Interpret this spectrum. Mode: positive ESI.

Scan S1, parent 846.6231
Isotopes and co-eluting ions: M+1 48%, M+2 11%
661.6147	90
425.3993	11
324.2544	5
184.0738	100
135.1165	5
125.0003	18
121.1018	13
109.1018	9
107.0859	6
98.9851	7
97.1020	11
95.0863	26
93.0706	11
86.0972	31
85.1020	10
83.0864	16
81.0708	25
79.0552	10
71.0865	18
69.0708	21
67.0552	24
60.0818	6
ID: phosphatidylserine; PS 40:1; C46H88NO10P; [M+H]+. RT = 7.1 min Energy setting: 40.
Annotated peaks: m/z 67.0552 C5H7+ | m/z 69.0708 C5H9+ | m/z 71.0865 C5H11+ | m/z 79.0552 C6H7+ | m/z 81.0708 C6H9+ | m/z 83.0864 C6H11+ | m/z 85.1020 C6H13+ | m/z 93.0706 C7H9+ | m/z 95.0863 C7H11+ | m/z 97.1020 C7H13+ | m/z 98.9851 H4O4P+ | m/z 107.0859 C8H11+ | m/z 109.1018 C8H13+ | m/z 121.1018 C9H13+ | m/z 324.2544 C19H34NO3+

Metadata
Organism or sample type: Homo sapiens
Instrument: Thermo Q Exactive HF hybrid Orbitrap
Strain: A549
Material: A549 cells
Time: 4 days
Treatment: mock infection (DMEM only)
Title: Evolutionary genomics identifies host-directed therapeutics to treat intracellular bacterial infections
